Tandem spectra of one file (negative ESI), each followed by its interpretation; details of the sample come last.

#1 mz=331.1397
>60%: m/z 59.0138 [C2H3O2-]
5-25%: m/z 84.0752 / 87.0090 [C3H3O3-] / 113.0612 [C6H9O2-] / 187.9292 / 271.1186 [C13H19O6- loss of C2H4O2]
Interpretation: The ion is C15H23O8-. Observed at 28.9 min. Energy setting: 30.

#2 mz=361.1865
>60%: m/z 59.0138 [C2H3O2-]
25-60%: m/z 74.9206 / 87.0090 [C3H3O3-]
5-25%: m/z 64.0909 / 116.0183
Interpretation: The ion is C17H29O8-. Observed at 28.9 min. Energy setting: 30.

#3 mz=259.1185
>60%: m/z 59.0137 [C2H3O2-] / 87.0089 [C3H3O3-] / 259.1191 [C12H19O6- precursor]
25-60%: m/z 66.0756 / 143.0713 [C7H11O3-]
5-25%: m/z 87.8875 / 199.0983 [C10H15O4- loss of C2H4O2]
Interpretation: The ion is C12H19O6-. Observed at 28.9 min. Energy setting: 30.

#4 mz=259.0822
>60%: m/z 59.0139 [C2H3O2-] / 87.0088 [C3H3O3-]
25-60%: m/z 57.0346 [C3H5O-] / 99.0452 [C5H7O2-] / 143.0712 [C7H11O3-] / 236.7894
Interpretation: The ion is C11H15O7-. Observed at 28.8 min. Energy setting: 30.

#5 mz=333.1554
>60%: m/z 59.0138 [C2H3O2-]
25-60%: m/z 87.0086 [C3H3O3-] / 113.0607 [C6H9O2-] / 333.1553 [C15H25O8- precursor]
5-25%: m/z 57.0346 [C3H5O-] / 61.9882 / 73.0291 [C3H5O2-] / 87.0452 [C4H7O2-] / 95.0500 [C6H7O-] / 97.0657 [C6H9O-] / 99.0449 [C5H7O2-] / 143.0713 [C7H11O3-] / 145.0508 [C6H9O4-] / 259.1193 [C12H19O6- loss of C3H6O2] / 273.1349 [C13H21O6- loss of C2H4O2] / 299.1503
<5%: m/z 71.0137 / 111.0453 / 127.0404 [C6H7O3-] / 129.0556 [C6H9O3-] / 157.0510 / 159.0660 [C7H11O4-]
Interpretation: The ion is C15H25O8-. Observed at 28.9 min. Energy setting: 30.

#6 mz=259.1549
>60%: m/z 87.0086 [C3H3O3-]
25-60%: m/z 57.0345 [C3H5O-] / 59.0138 [C2H3O2-] / 259.1530 [C13H23O5- precursor]
5-25%: m/z 65.0026 [C4HO-] / 107.8724 / 237.9525
Interpretation: The ion is C13H23O5-. Observed at 28.8 min. Energy setting: 30.

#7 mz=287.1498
>60%: m/z 59.0137 [C2H3O2-]
5-25%: m/z 59.9722 / 71.0140 [C3H3O2-] / 99.0458 [C5H7O2-] / 106.0783 [C8H10-•] / 113.0600 [C6H9O2-] / 124.8689
Interpretation: The ion is C14H23O6-. Observed at 28.8 min. Energy setting: 30.

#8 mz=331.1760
>60%: m/z 59.0138 [C2H3O2-]
5-25%: m/z 50.0359 / 87.0087 [C3H3O3-] / 271.1202 / 331.1783 [C16H27O7- precursor]
Interpretation: The ion is C16H27O7-. Observed at 28.8 min. Energy setting: 30.

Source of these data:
Source: Caenorhabditis elegans
MS platform: Thermo Orbitrap ID-X Tribrid
Run details: genotype: osm-8(dr170) mutant; time: day 1 adult; material: whole worms (day 1 adults); medium: NGM plates with OP50, 51 mM NaCl; method: negative mode lipidomics, C18; chromatography: Reversed phase; Thermo Accucore Vanquish C18+ UHPLC (100 x 2.1mm, 1.5um)
Dataset: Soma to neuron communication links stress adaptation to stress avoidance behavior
